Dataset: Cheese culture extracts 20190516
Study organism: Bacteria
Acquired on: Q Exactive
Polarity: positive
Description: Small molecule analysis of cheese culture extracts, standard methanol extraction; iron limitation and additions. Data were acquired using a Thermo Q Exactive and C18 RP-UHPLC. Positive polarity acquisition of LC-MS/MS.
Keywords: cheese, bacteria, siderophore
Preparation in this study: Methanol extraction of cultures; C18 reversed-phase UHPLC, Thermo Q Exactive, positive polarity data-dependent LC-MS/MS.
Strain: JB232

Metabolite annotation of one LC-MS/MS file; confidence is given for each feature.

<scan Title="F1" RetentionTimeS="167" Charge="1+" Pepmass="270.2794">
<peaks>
<Peak mz="50.0511" intensity="3.1"/>
<Peak mz="57.0704" intensity="24.0" assignment="C4H9+"/>
<Peak mz="61.0078" intensity="3.7"/>
<Peak mz="70.0278" intensity="3.6"/>
<Peak mz="71.0860" intensity="35.1" assignment="C5H11+"/>
<Peak mz="124.0880" intensity="4.9"/>
<Peak mz="140.8483" intensity="3.8"/>
<Peak mz="147.0668" intensity="4.7"/>
<Peak mz="158.1540" intensity="40.3" assignment="C9H20NO+"/>
<Peak mz="195.8472" intensity="4.5"/>
<Peak mz="270.2798" intensity="100.0" assignment="precursor"/>
</peaks>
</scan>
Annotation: C17H36NO+; most likely C17H35NO as [M+H]+. No structure assigned.
Structure candidates for C17H35NO [M+H]+, most likely first: N,N-bis(2-ethylhexyl)formamide, CCCCC(CC)CN(C=O)CC(CC)CCCC: 17%; N,N-dioctylformamide, CCCCCCCCN(C=O)CCCCCCCC: 6%; N-octylnonanamide, CCCCCCCCNC(=O)CCCCCCCC: 4%; not listed: 73%

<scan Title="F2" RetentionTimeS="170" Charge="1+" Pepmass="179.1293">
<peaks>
<Peak mz="68.0499" intensity="4.8" assignment="C4H6N+"/>
<Peak mz="95.0605" intensity="24.1" assignment="C5H7N2+"/>
<Peak mz="110.0715" intensity="3.5"/>
<Peak mz="113.9639" intensity="11.4"/>
<Peak mz="120.0558" intensity="4.7" assignment="C6H6N3+"/>
<Peak mz="131.9744" intensity="9.5"/>
<Peak mz="137.0824" intensity="100.0" assignment="C6H9N4+"/>
<Peak mz="138.0867" intensity="4.1"/>
<Peak mz="179.1288" intensity="6.8" assignment="precursor"/>
</peaks>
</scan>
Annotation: Ion formula C9H15N4+; adduct and structure open.

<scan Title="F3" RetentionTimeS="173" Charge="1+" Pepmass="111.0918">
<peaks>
<Peak mz="56.0501" intensity="2.3" assignment="C3H6N+"/>
<Peak mz="68.0499" intensity="5.0" assignment="C4H6N+"/>
<Peak mz="69.0451" intensity="5.8" assignment="C3H5N2+"/>
<Peak mz="70.0529" intensity="4.5"/>
<Peak mz="70.0655" intensity="28.2" assignment="C4H8N+"/>
<Peak mz="71.0608" intensity="8.0" assignment="C3H7N2+"/>
<Peak mz="83.0607" intensity="3.3" assignment="C4H7N2+"/>
<Peak mz="84.0811" intensity="2.8" assignment="C5H10N+"/>
<Peak mz="85.0763" intensity="3.5" assignment="C4H9N2+"/>
<Peak mz="87.0042" intensity="1.8"/>
<Peak mz="94.0652" intensity="3.5" assignment="C6H8N+"/>
<Peak mz="95.0605" intensity="4.3" assignment="C5H7N2+"/>
<Peak mz="96.0685" intensity="1.7"/>
<Peak mz="111.0918" intensity="100.0" assignment="precursor"/>
</peaks>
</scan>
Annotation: Ion formula C6H11N2+; adduct and structure open.

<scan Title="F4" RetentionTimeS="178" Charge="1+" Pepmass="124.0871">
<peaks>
<Peak mz="54.0345" intensity="1.5" assignment="C3H4N+"/>
<Peak mz="56.0501" intensity="3.3" assignment="C3H6N+"/>
<Peak mz="68.0499" intensity="1.5" assignment="C4H6N+"/>
<Peak mz="80.0498" intensity="1.0" assignment="C5H6N+"/>
<Peak mz="81.0450" intensity="9.3" assignment="C4H5N2+"/>
<Peak mz="82.0528" intensity="12.6"/>
<Peak mz="83.0606" intensity="14.0" assignment="C4H7N2+"/>
<Peak mz="84.0558" intensity="0.6"/>
<Peak mz="95.0606" intensity="1.3" assignment="C5H7N2+"/>
<Peak mz="96.0686" intensity="2.2"/>
<Peak mz="97.0398" intensity="0.5"/>
<Peak mz="97.0763" intensity="2.4" assignment="C5H9N2+"/>
<Peak mz="107.0605" intensity="3.8" assignment="C6H7N2+"/>
<Peak mz="124.0872" intensity="100.0" assignment="precursor"/>
</peaks>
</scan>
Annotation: Ion formula C6H10N3+; adduct and structure open.

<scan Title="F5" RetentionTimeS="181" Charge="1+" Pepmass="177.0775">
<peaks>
<Peak mz="68.0499" intensity="8.7" assignment="C4H6N+"/>
<Peak mz="82.0528" intensity="51.9"/>
<Peak mz="94.0528" intensity="18.5" assignment="C5H6N2+•"/>
<Peak mz="95.0606" intensity="42.7" assignment="C5H7N2+"/>
<Peak mz="108.0686" intensity="10.4" assignment="C6H8N2+•"/>
<Peak mz="120.0558" intensity="7.2" assignment="C6H6N3+"/>
<Peak mz="122.0716" intensity="18.6" assignment="C6H8N3+"/>
<Peak mz="134.0715" intensity="52.4" assignment="C7H8N3+"/>
<Peak mz="135.0672" intensity="15.4" assignment="C6H7N4+"/>
<Peak mz="135.0795" intensity="100.0" assignment="C7H9N3+•"/>
<Peak mz="136.0865" intensity="27.2"/>
<Peak mz="161.0825" intensity="11.4"/>
<Peak mz="175.0983" intensity="20.1"/>
<Peak mz="177.0776" intensity="9.4" assignment="precursor"/>
</peaks>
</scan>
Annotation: Ion formula probably C8H9N4O+.

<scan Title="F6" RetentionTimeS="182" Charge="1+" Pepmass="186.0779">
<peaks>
<Peak mz="105.0448" intensity="11.1" assignment="C6H5N2+"/>
<Peak mz="118.0401" intensity="8.8" assignment="C6H4N3+"/>
<Peak mz="121.0636" intensity="10.9"/>
<Peak mz="132.0562" intensity="8.9" assignment="C7H6N3+"/>
<Peak mz="144.0559" intensity="14.7" assignment="C8H6N3+"/>
<Peak mz="145.0512" intensity="40.8" assignment="C7H5N4+"/>
<Peak mz="145.0623" intensity="10.5"/>
<Peak mz="146.0589" intensity="37.7" assignment="C7H6N4+•"/>
<Peak mz="146.0714" intensity="29.4" assignment="C8H8N3+"/>
<Peak mz="147.0797" intensity="11.0"/>
<Peak mz="158.0715" intensity="9.4"/>
<Peak mz="159.0665" intensity="37.0" assignment="C8H7N4+"/>
<Peak mz="160.0870" intensity="9.7"/>
<Peak mz="186.0771" intensity="100.0" assignment="precursor"/>
</peaks>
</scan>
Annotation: Ion formula C9H8N5+; adduct and structure open.

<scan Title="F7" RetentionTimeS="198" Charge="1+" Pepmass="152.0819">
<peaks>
<Peak mz="69.0452" intensity="23.8" assignment="C3H5N2+"/>
<Peak mz="83.0606" intensity="28.0" assignment="C4H7N2+"/>
<Peak mz="95.0604" intensity="18.7" assignment="C5H7N2+"/>
<Peak mz="97.0762" intensity="50.2" assignment="C5H9N2+"/>
<Peak mz="109.0763" intensity="18.8" assignment="C6H9N2+"/>
<Peak mz="110.0715" intensity="100.0" assignment="C5H8N3+"/>
<Peak mz="111.0555" intensity="19.4" assignment="C5H7N2O+"/>
<Peak mz="111.0796" intensity="84.3"/>
<Peak mz="111.0913" intensity="24.4"/>
<Peak mz="112.0878" intensity="32.5"/>
<Peak mz="122.0715" intensity="71.6" assignment="C6H8N3+"/>
<Peak mz="124.0872" intensity="24.9" assignment="C6H10N3+"/>
<Peak mz="136.0870" intensity="25.8"/>
<Peak mz="152.0822" intensity="87.5" assignment="precursor"/>
</peaks>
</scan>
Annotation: Ion formula C7H10N3O+; adduct and structure open.

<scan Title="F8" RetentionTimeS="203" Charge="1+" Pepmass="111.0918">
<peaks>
<Peak mz="56.0500" intensity="1.5" assignment="C3H6N+"/>
<Peak mz="68.0499" intensity="3.3" assignment="C4H6N+"/>
<Peak mz="69.0451" intensity="5.9" assignment="C3H5N2+"/>
<Peak mz="70.0292" intensity="1.5"/>
<Peak mz="70.0529" intensity="3.4"/>
<Peak mz="70.0655" intensity="23.3" assignment="C4H8N+"/>
<Peak mz="71.0608" intensity="6.4" assignment="C3H7N2+"/>
<Peak mz="83.0607" intensity="3.6" assignment="C4H7N2+"/>
<Peak mz="84.0811" intensity="1.6" assignment="C5H10N+"/>
<Peak mz="85.0762" intensity="3.1" assignment="C4H9N2+"/>
<Peak mz="94.0653" intensity="2.8" assignment="C6H8N+"/>
<Peak mz="95.0604" intensity="3.7" assignment="C5H7N2+"/>
<Peak mz="109.0763" intensity="1.4"/>
<Peak mz="111.0918" intensity="100.0" assignment="precursor"/>
</peaks>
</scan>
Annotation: Ion formula C6H11N2+; adduct and structure open.

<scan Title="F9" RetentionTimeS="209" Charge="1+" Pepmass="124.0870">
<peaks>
<Peak mz="54.0344" intensity="1.6" assignment="C3H4N+"/>
<Peak mz="56.0501" intensity="3.1" assignment="C3H6N+"/>
<Peak mz="68.0499" intensity="1.6" assignment="C4H6N+"/>
<Peak mz="80.0497" intensity="1.0" assignment="C5H6N+"/>
<Peak mz="81.0450" intensity="9.5" assignment="C4H5N2+"/>
<Peak mz="82.0528" intensity="13.3"/>
<Peak mz="83.0606" intensity="13.4" assignment="C4H7N2+"/>
<Peak mz="84.0558" intensity="0.5"/>
<Peak mz="95.0604" intensity="1.0" assignment="C5H7N2+"/>
<Peak mz="96.0558" intensity="0.6" assignment="C4H6N3+"/>
<Peak mz="96.0685" intensity="1.3"/>
<Peak mz="97.0762" intensity="1.9" assignment="C5H9N2+"/>
<Peak mz="107.0605" intensity="2.9" assignment="C6H7N2+"/>
<Peak mz="124.0872" intensity="100.0" assignment="precursor"/>
</peaks>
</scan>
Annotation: Ion formula C6H10N3+; adduct and structure open.

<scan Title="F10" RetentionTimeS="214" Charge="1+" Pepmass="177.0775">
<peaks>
<Peak mz="54.0344" intensity="6.0" assignment="C3H4N+"/>
<Peak mz="68.0500" intensity="8.2" assignment="C4H6N+"/>
<Peak mz="82.0528" intensity="46.7"/>
<Peak mz="94.0527" intensity="19.1" assignment="C5H6N2+•"/>
<Peak mz="95.0606" intensity="37.0" assignment="C5H7N2+"/>
<Peak mz="108.0684" intensity="8.9"/>
<Peak mz="120.0557" intensity="8.1" assignment="C6H6N3+"/>
<Peak mz="122.0714" intensity="14.9" assignment="C6H8N3+"/>
<Peak mz="134.0715" intensity="54.4" assignment="C7H8N3+"/>
<Peak mz="135.0794" intensity="100.0" assignment="C7H9N3+•"/>
<Peak mz="136.0857" intensity="20.5"/>
<Peak mz="153.0900" intensity="5.9"/>
<Peak mz="161.0824" intensity="9.9"/>
<Peak mz="175.0981" intensity="16.3"/>
</peaks>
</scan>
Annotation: Ion formula probably C8H9N4O+.

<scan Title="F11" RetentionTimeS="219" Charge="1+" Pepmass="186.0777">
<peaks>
<Peak mz="93.0449" intensity="10.7" assignment="C5H5N2+"/>
<Peak mz="118.0400" intensity="13.6" assignment="C6H4N3+"/>
<Peak mz="119.0607" intensity="9.9" assignment="C7H7N2+"/>
<Peak mz="120.0559" intensity="9.0" assignment="C6H6N3+"/>
<Peak mz="132.0558" intensity="9.6" assignment="C7H6N3+"/>
<Peak mz="144.0561" intensity="14.4" assignment="C8H6N3+"/>
<Peak mz="145.0512" intensity="51.6" assignment="C7H5N4+"/>
<Peak mz="145.0636" intensity="12.8" assignment="C8H7N3+•"/>
<Peak mz="146.0588" intensity="39.5" assignment="C7H6N4+•"/>
<Peak mz="146.0713" intensity="24.5" assignment="C8H8N3+"/>
<Peak mz="147.0794" intensity="9.9"/>
<Peak mz="159.0667" intensity="41.3" assignment="C8H7N4+"/>
<Peak mz="160.0875" intensity="12.3"/>
<Peak mz="186.0770" intensity="100.0" assignment="precursor"/>
</peaks>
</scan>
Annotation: Ion formula C9H8N5+; adduct and structure open.

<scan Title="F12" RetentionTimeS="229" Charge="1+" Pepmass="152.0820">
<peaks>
<Peak mz="69.0452" intensity="36.7" assignment="C3H5N2+"/>
<Peak mz="83.0606" intensity="32.8" assignment="C4H7N2+"/>
<Peak mz="95.0604" intensity="18.2" assignment="C5H7N2+"/>
<Peak mz="97.0762" intensity="59.4" assignment="C5H9N2+"/>
<Peak mz="109.0762" intensity="17.9" assignment="C6H9N2+"/>
<Peak mz="110.0715" intensity="100.0" assignment="C5H8N3+"/>
<Peak mz="111.0554" intensity="19.3" assignment="C5H7N2O+"/>
<Peak mz="111.0795" intensity="79.2"/>
<Peak mz="111.0914" intensity="22.0"/>
<Peak mz="112.0875" intensity="29.3"/>
<Peak mz="122.0714" intensity="85.0" assignment="C6H8N3+"/>
<Peak mz="124.0873" intensity="26.5" assignment="C6H10N3+"/>
<Peak mz="136.0871" intensity="25.7"/>
<Peak mz="152.0823" intensity="84.5" assignment="precursor"/>
</peaks>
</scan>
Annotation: Ion formula C7H10N3O+; adduct and structure open.

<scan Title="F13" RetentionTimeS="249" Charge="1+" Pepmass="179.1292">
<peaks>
<Peak mz="68.0499" intensity="4.7" assignment="C4H6N+"/>
<Peak mz="95.0605" intensity="22.9" assignment="C5H7N2+"/>
<Peak mz="110.0716" intensity="4.1" assignment="C5H8N3+"/>
<Peak mz="113.9638" intensity="6.4"/>
<Peak mz="120.0558" intensity="4.2" assignment="C6H6N3+"/>
<Peak mz="131.9744" intensity="5.1"/>
<Peak mz="137.0824" intensity="100.0" assignment="C6H9N4+"/>
<Peak mz="138.0867" intensity="4.1"/>
<Peak mz="179.1286" intensity="4.9" assignment="precursor"/>
</peaks>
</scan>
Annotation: Ion formula C9H15N4+; adduct and structure open.

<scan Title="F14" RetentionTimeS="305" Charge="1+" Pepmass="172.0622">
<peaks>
<Peak mz="90.0214" intensity="16.7"/>
<Peak mz="91.0292" intensity="46.2" assignment="C5H3N2+"/>
<Peak mz="105.0446" intensity="12.7" assignment="C6H5N2+"/>
<Peak mz="130.0403" intensity="5.2" assignment="C7H4N3+"/>
<Peak mz="131.0354" intensity="5.7"/>
<Peak mz="131.0479" intensity="16.4" assignment="C7H5N3+•"/>
<Peak mz="132.0558" intensity="100.0" assignment="C7H6N3+"/>
<Peak mz="133.0637" intensity="6.9"/>
<Peak mz="144.0558" intensity="8.6"/>
<Peak mz="145.0511" intensity="21.5" assignment="C7H5N4+"/>
<Peak mz="145.0638" intensity="7.5"/>
<Peak mz="146.0717" intensity="11.2"/>
<Peak mz="150.0664" intensity="6.3"/>
<Peak mz="172.0619" intensity="27.8" assignment="precursor"/>
</peaks>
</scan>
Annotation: C8H6N5+ fits the precursor and fragments; [M+H]+ of C8H5N5. Structure not assigned.

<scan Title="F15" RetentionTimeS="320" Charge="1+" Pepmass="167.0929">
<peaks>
<Peak mz="124.0870" intensity="10.1" assignment="C6H10N3+"/>
<Peak mz="125.0823" intensity="100.0" assignment="C5H9N4+"/>
<Peak mz="150.1029" intensity="3.4"/>
<Peak mz="167.0926" intensity="11.5" assignment="precursor"/>
</peaks>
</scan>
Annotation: C7H11N4O+; most likely C7H10N4O as [M+H]+. No structure assigned. Likely class: Organonitrogen compounds.
Structure candidates for C7H10N4O [M+H]+, most likely first: CC(=O)Nc1nc(C)nc(C)n1 (in silico): 6%; CC(=O)Nc1nnc(C)c(C)n1 (in silico): 5%; N-[6-(methylamino)pyrimidin-4-yl]acetamide, CNc1cc(NC(C)=O)ncn1: 4%; not listed: 85%

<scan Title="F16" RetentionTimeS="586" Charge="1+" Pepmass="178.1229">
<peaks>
<Peak mz="58.0656" intensity="33.8" assignment="C3H8N+"/>
<Peak mz="91.0544" intensity="13.0" assignment="C7H7+"/>
<Peak mz="110.0450" intensity="4.6"/>
<Peak mz="119.0493" intensity="62.8" assignment="C8H7O+"/>
<Peak mz="120.0527" intensity="4.5"/>
<Peak mz="128.9510" intensity="5.4"/>
<Peak mz="146.9615" intensity="6.1"/>
<Peak mz="155.9749" intensity="9.7"/>
<Peak mz="178.1229" intensity="100.0" assignment="precursor"/>
</peaks>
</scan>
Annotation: Ion formula C11H16NO+; adduct and structure open.
Structure candidates for C11H16NO [M]+, most likely first: (3-formylphenyl)methyl-trimethylazanium, C[N+](C)(C)Cc1cccc(C=O)c1: 25%; (2-formylphenyl)methyl-trimethylazanium, C[N+](C)(C)Cc1ccccc1C=O: 25%; trimethyl(phenacyl)azanium, C[N+](C)(C)CC(=O)c1ccccc1: 16%; (4-formylphenyl)methyl-trimethylazanium, C[N+](C)(C)Cc1ccc(C=O)cc1: 4%; not listed: 30%

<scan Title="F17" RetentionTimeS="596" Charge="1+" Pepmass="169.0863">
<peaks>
<Peak mz="69.0337" intensity="8.7" assignment="C4H5O+"/>
<Peak mz="79.0545" intensity="9.6" assignment="C6H7+"/>
<Peak mz="81.0700" intensity="37.5" assignment="C6H9+"/>
<Peak mz="84.9598" intensity="8.0"/>
<Peak mz="109.0649" intensity="100.0" assignment="C7H9O+"/>
<Peak mz="110.0023" intensity="5.8"/>
<Peak mz="110.0689" intensity="7.4"/>
<Peak mz="111.0381" intensity="6.4"/>
<Peak mz="111.0443" intensity="35.9" assignment="C6H7O2+"/>
<Peak mz="123.0807" intensity="58.4" assignment="C8H11O+"/>
<Peak mz="127.0754" intensity="26.5" assignment="C7H11O2+"/>
<Peak mz="128.9719" intensity="9.2"/>
<Peak mz="146.9818" intensity="20.4"/>
<Peak mz="169.0859" intensity="23.2" assignment="precursor"/>
</peaks>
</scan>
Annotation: C9H13O3+; most likely C9H12O3 as [M+H]+. No structure assigned.
Structure candidates for C9H12O3 [M+H]+, most likely first: 3-methyl-2-(3-oxobutyl)-2H-furan-5-one, CC(=O)CCC1OC(=O)C=C1C: 18%; 3,5-dimethyl-5-(2-oxopropyl)furan-2-one, CC(=O)CC1(C)C=C(C)C(=O)O1: 14%; CC(=O)CCC1=C(C)COC1=O (in silico): 7%; CC(=O)CC1OC(=O)C(C)=C1C (in silico): 3%; not listed: 58%

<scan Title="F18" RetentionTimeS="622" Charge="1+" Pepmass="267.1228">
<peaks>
<Peak mz="71.0495" intensity="9.6" assignment="C4H7O+"/>
<Peak mz="81.0700" intensity="7.5" assignment="C6H9+"/>
<Peak mz="83.0492" intensity="14.6" assignment="C5H7O+"/>
<Peak mz="91.0544" intensity="7.9" assignment="C7H7+"/>
<Peak mz="93.0698" intensity="8.9" assignment="C7H9+"/>
<Peak mz="95.0858" intensity="10.2" assignment="C7H11+"/>
<Peak mz="107.0494" intensity="100.0" assignment="C7H7O+"/>
<Peak mz="109.0653" intensity="7.5" assignment="C7H9O+"/>
<Peak mz="109.1017" intensity="6.0" assignment="C8H13+"/>
<Peak mz="123.0802" intensity="6.6" assignment="C8H11O+"/>
<Peak mz="170.1505" intensity="6.9"/>
<Peak mz="175.7888" intensity="5.4"/>
<Peak mz="249.1846" intensity="11.4"/>
<Peak mz="267.1229" intensity="32.8" assignment="precursor"/>
</peaks>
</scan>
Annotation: Ion formula C14H19O5+; adduct and structure open.

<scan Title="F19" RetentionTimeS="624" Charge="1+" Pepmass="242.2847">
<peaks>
<Peak mz="57.0704" intensity="16.5" assignment="C4H9+"/>
<Peak mz="58.0738" intensity="0.6"/>
<Peak mz="71.0859" intensity="19.8" assignment="C5H11+"/>
<Peak mz="121.0289" intensity="0.6"/>
<Peak mz="130.1592" intensity="9.0" assignment="C8H20N+"/>
<Peak mz="137.8375" intensity="0.6"/>
<Peak mz="158.1900" intensity="0.8" assignment="C10H24N+"/>
<Peak mz="226.0818" intensity="1.9"/>
<Peak mz="242.2846" intensity="100.0" assignment="precursor"/>
</peaks>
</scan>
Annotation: Ion formula C16H36N+; adduct and structure open. Likely class: Organonitrogen compounds.

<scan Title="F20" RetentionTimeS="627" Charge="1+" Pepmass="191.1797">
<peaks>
<Peak mz="69.0703" intensity="16.8" assignment="C5H9+"/>
<Peak mz="83.0859" intensity="24.1" assignment="C6H11+"/>
<Peak mz="93.0700" intensity="12.0" assignment="C7H9+"/>
<Peak mz="95.0855" intensity="25.5" assignment="C7H11+"/>
<Peak mz="97.1013" intensity="10.5" assignment="C7H13+"/>
<Peak mz="107.0856" intensity="35.2" assignment="C8H11+"/>
<Peak mz="109.1015" intensity="25.1" assignment="C8H13+"/>
<Peak mz="121.1012" intensity="72.3" assignment="C9H13+"/>
<Peak mz="135.1169" intensity="68.8" assignment="C10H15+"/>
<Peak mz="141.9590" intensity="10.1"/>
<Peak mz="149.1326" intensity="23.2" assignment="C11H17+"/>
<Peak mz="167.9515" intensity="14.5"/>
<Peak mz="168.9467" intensity="25.6"/>
<Peak mz="191.1794" intensity="100.0" assignment="precursor"/>
</peaks>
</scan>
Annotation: Ion formula C14H23+; adduct and structure open.

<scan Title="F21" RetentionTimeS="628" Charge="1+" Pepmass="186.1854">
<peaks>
<Peak mz="71.0859" intensity="8.2" assignment="C5H11+"/>
<Peak mz="106.8444" intensity="3.5"/>
<Peak mz="116.1070" intensity="38.8" assignment="C6H14NO+"/>
<Peak mz="117.9598" intensity="4.7"/>
<Peak mz="120.9655" intensity="5.1"/>
<Peak mz="122.9648" intensity="8.1"/>
<Peak mz="128.9527" intensity="3.4"/>
<Peak mz="186.1855" intensity="100.0" assignment="precursor"/>
</peaks>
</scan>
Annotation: C11H24NO+; most likely C11H23NO as [M+H]+. No structure assigned.
Structure candidates for C11H23NO [M+H]+, most likely first: CCC(C)CNC(=O)C(C)C(C)C (in silico): 15%; 3-methyl-N-(2-methylbutyl)pentanamide, CCC(C)CNC(=O)CC(C)CC: 6%; 2,3-dimethyl-N-(3-methylbutyl)butanamide, CC(C)CCNC(=O)C(C)C(C)C: 3%; N-[(2S)-2-methylbutyl]hexanamide, CCCCCC(=O)NCC(C)CC: 3%; not listed: 73%

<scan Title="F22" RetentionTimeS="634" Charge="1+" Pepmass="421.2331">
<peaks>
<Peak mz="146.9818" intensity="67.8" assignment="C2H5NaO4P+"/>
<Peak mz="149.1328" intensity="7.3" assignment="C11H17+"/>
<Peak mz="203.0450" intensity="12.9" assignment="C6H13NaO4P+"/>
<Peak mz="221.0564" intensity="23.8"/>
<Peak mz="321.1461" intensity="40.8"/>
<Peak mz="387.3589" intensity="6.9"/>
<Peak mz="421.2336" intensity="100.0" assignment="precursor"/>
</peaks>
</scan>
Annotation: C18H39NaO7P+; most likely C18H39O7P as [M+Na]+. No structure assigned. Likely class: Organic phosphoric acids and derivatives.

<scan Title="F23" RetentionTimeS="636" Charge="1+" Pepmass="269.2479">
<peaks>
<Peak mz="69.0702" intensity="72.4" assignment="C5H9+"/>
<Peak mz="83.0858" intensity="25.5" assignment="C6H11+"/>
<Peak mz="95.0857" intensity="41.9" assignment="C7H11+"/>
<Peak mz="97.1013" intensity="20.5" assignment="C7H13+"/>
<Peak mz="107.0856" intensity="19.4" assignment="C8H11+"/>
<Peak mz="109.1013" intensity="100.0" assignment="C8H13+"/>
<Peak mz="111.1171" intensity="22.1" assignment="C8H15+"/>
<Peak mz="121.1014" intensity="22.4" assignment="C9H13+"/>
<Peak mz="123.1169" intensity="68.4" assignment="C9H15+"/>
<Peak mz="127.1120" intensity="24.5" assignment="C8H15O+"/>
<Peak mz="137.1329" intensity="25.1" assignment="C10H17+"/>
<Peak mz="149.1329" intensity="20.8"/>
<Peak mz="163.1483" intensity="20.3"/>
<Peak mz="191.1798" intensity="17.8" assignment="C14H23+"/>
</peaks>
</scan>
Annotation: C17H33O2+; most likely C17H32O2 as [M+H]+. No structure assigned.
Structure candidates for C17H32O2 [M+H]+, most likely first: CC(O)CC1C(C)(O)CCC2C(C)(C)CCCC21C: 16%; not listed: 84%

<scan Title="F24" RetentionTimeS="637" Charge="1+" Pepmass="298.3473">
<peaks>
<Peak mz="57.0704" intensity="11.7" assignment="C4H9+"/>
<Peak mz="71.0860" intensity="7.3" assignment="C5H11+"/>
<Peak mz="81.0697" intensity="3.2"/>
<Peak mz="93.0696" intensity="3.6"/>
<Peak mz="146.9157" intensity="3.4"/>
<Peak mz="186.2215" intensity="28.5" assignment="C12H28N+"/>
<Peak mz="282.2787" intensity="4.5"/>
<Peak mz="298.3473" intensity="100.0" assignment="precursor"/>
</peaks>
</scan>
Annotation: Ion formula C20H44N+; adduct and structure open. Likely class: Organonitrogen compounds.

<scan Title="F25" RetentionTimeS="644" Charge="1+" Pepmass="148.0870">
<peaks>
<Peak mz="66.0342" intensity="10.0" assignment="C4H4N+"/>
<Peak mz="67.0295" intensity="15.4" assignment="C3H3N2+"/>
<Peak mz="81.0451" intensity="5.0" assignment="C4H5N2+"/>
<Peak mz="105.0449" intensity="4.7" assignment="C6H5N2+"/>
<Peak mz="106.0404" intensity="6.0" assignment="C5H4N3+"/>
<Peak mz="107.0604" intensity="46.4" assignment="C6H7N2+"/>
<Peak mz="108.0565" intensity="7.7" assignment="C5H6N3+"/>
<Peak mz="108.0684" intensity="15.6" assignment="C6H8N2+•"/>
<Peak mz="121.0285" intensity="7.5"/>
<Peak mz="121.0765" intensity="5.8" assignment="C7H9N2+"/>
<Peak mz="122.0714" intensity="12.2" assignment="C6H8N3+"/>
<Peak mz="123.9645" intensity="5.9"/>
<Peak mz="140.0819" intensity="4.9"/>
<Peak mz="148.0870" intensity="100.0" assignment="precursor"/>
</peaks>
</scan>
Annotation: Ion formula C8H10N3+; adduct and structure open.

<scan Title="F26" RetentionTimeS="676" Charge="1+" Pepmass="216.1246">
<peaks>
<Peak mz="107.0604" intensity="19.8" assignment="C6H7N2+"/>
<Peak mz="122.0710" intensity="14.5" assignment="C6H8N3+"/>
<Peak mz="133.0638" intensity="10.1" assignment="C7H7N3+•"/>
<Peak mz="134.0714" intensity="65.9" assignment="C7H8N3+"/>
<Peak mz="135.0666" intensity="10.8" assignment="C6H7N4+"/>
<Peak mz="149.0831" intensity="9.5" assignment="C7H9N4+"/>
<Peak mz="163.0980" intensity="11.8" assignment="C8H11N4+"/>
<Peak mz="173.0822" intensity="20.9" assignment="C9H9N4+"/>
<Peak mz="174.0773" intensity="13.9" assignment="C8H8N5+"/>
<Peak mz="174.0902" intensity="61.5" assignment="C9H10N4+•"/>
<Peak mz="175.0981" intensity="62.2" assignment="C9H11N4+"/>
<Peak mz="176.0918" intensity="9.5"/>
<Peak mz="176.1056" intensity="25.2" assignment="C9H12N4+•"/>
<Peak mz="216.1250" intensity="100.0" assignment="precursor"/>
</peaks>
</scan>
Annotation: Ion formula C11H14N5+; adduct and structure open.

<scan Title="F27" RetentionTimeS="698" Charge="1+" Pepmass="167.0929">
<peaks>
<Peak mz="124.0871" intensity="10.6" assignment="C6H10N3+"/>
<Peak mz="125.0824" intensity="100.0" assignment="C5H9N4+"/>
<Peak mz="126.0862" intensity="3.1"/>
<Peak mz="167.0927" intensity="11.5" assignment="precursor"/>
</peaks>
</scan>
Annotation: C7H11N4O+; most likely C7H10N4O as [M+H]+. No structure assigned. Likely class: Organonitrogen compounds.
Structure candidates for C7H10N4O [M+H]+, most likely first: CC(=O)Nc1nc(C)nc(C)n1 (in silico): 6%; CC(=O)Nc1nnc(C)c(C)n1 (in silico): 5%; N-[6-(methylamino)pyrimidin-4-yl]acetamide, CNc1cc(NC(C)=O)ncn1: 4%; not listed: 85%

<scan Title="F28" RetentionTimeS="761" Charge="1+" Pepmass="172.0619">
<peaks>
<Peak mz="89.0715" intensity="9.0"/>
<Peak mz="90.0214" intensity="13.8"/>
<Peak mz="91.0292" intensity="43.1" assignment="C5H3N2+"/>
<Peak mz="105.0449" intensity="13.8" assignment="C6H5N2+"/>
<Peak mz="130.0405" intensity="8.9" assignment="C7H4N3+"/>
<Peak mz="131.0484" intensity="15.5" assignment="C7H5N3+•"/>
<Peak mz="132.0558" intensity="100.0" assignment="C7H6N3+"/>
<Peak mz="133.0639" intensity="6.7"/>
<Peak mz="144.0561" intensity="14.8"/>
<Peak mz="145.0515" intensity="30.2" assignment="C7H5N4+"/>
<Peak mz="145.0636" intensity="8.5"/>
<Peak mz="146.0712" intensity="21.7"/>
<Peak mz="150.0666" intensity="9.8"/>
<Peak mz="172.0623" intensity="38.8" assignment="precursor"/>
</peaks>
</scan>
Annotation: Best formula C8H5N5 as [M+H]+; not identified further.

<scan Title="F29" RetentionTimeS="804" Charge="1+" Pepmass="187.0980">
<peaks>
<Peak mz="105.0448" intensity="12.6" assignment="C6H5N2+"/>
<Peak mz="106.0402" intensity="12.8" assignment="C5H4N3+"/>
<Peak mz="106.0527" intensity="9.8" assignment="C6H6N2+•"/>
<Peak mz="120.0561" intensity="10.7" assignment="C6H6N3+"/>
<Peak mz="145.0513" intensity="8.8" assignment="C7H5N4+"/>
<Peak mz="146.0590" intensity="17.6" assignment="C7H6N4+•"/>
<Peak mz="146.0716" intensity="33.0" assignment="C8H8N3+"/>
<Peak mz="147.0668" intensity="54.3" assignment="C7H7N4+"/>
<Peak mz="147.0795" intensity="39.5" assignment="C8H9N3+•"/>
<Peak mz="159.0669" intensity="8.7" assignment="C8H7N4+"/>
<Peak mz="160.0874" intensity="10.5" assignment="C9H10N3+"/>
<Peak mz="161.0823" intensity="14.3" assignment="C8H9N4+"/>
<Peak mz="165.0771" intensity="10.4"/>
<Peak mz="187.0985" intensity="100.0" assignment="precursor"/>
</peaks>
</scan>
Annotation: Ion formula probably C10H11N4+.

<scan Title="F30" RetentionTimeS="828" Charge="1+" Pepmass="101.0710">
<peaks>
<Peak mz="59.0609" intensity="100.0" assignment="C2H7N2+"/>
<Peak mz="60.0449" intensity="44.4" assignment="C2H6NO+"/>
<Peak mz="61.0401" intensity="3.5"/>
<Peak mz="101.0712" intensity="7.5" assignment="precursor"/>
</peaks>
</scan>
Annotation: Ion formula C4H9N2O+; adduct and structure open. Likely class: Carboxylic acids and derivatives.

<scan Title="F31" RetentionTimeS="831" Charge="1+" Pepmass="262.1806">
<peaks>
<Peak mz="57.0704" intensity="5.3" assignment="C4H9+"/>
<Peak mz="58.0657" intensity="28.4" assignment="C3H8N+"/>
<Peak mz="90.1267" intensity="1.3"/>
<Peak mz="189.0919" intensity="7.5" assignment="C12H13O2+"/>
<Peak mz="206.1179" intensity="2.6" assignment="C12H16NO2+"/>
<Peak mz="245.1543" intensity="4.4" assignment="C16H21O2+"/>
<Peak mz="262.1805" intensity="100.0" assignment="precursor"/>
</peaks>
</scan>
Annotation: Ion formula C16H24NO2+; adduct and structure open.

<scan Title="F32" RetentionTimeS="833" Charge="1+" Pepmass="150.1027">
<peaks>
<Peak mz="69.0452" intensity="4.6" assignment="C3H5N2+"/>
<Peak mz="83.0606" intensity="2.4" assignment="C4H7N2+"/>
<Peak mz="87.0041" intensity="3.0"/>
<Peak mz="108.9043" intensity="2.3"/>
<Peak mz="109.0762" intensity="29.4" assignment="C6H9N2+"/>
<Peak mz="110.0603" intensity="9.8"/>
<Peak mz="110.0724" intensity="5.8"/>
<Peak mz="110.0841" intensity="25.3"/>
<Peak mz="111.0788" intensity="2.2"/>
<Peak mz="122.0964" intensity="3.8"/>
<Peak mz="123.0919" intensity="5.4" assignment="C7H11N2+"/>
<Peak mz="133.0761" intensity="21.1" assignment="C8H9N2+"/>
<Peak mz="134.0711" intensity="6.6" assignment="C7H8N3+"/>
<Peak mz="150.1026" intensity="100.0" assignment="precursor"/>
</peaks>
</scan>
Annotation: Ion formula C8H12N3+; adduct and structure open.
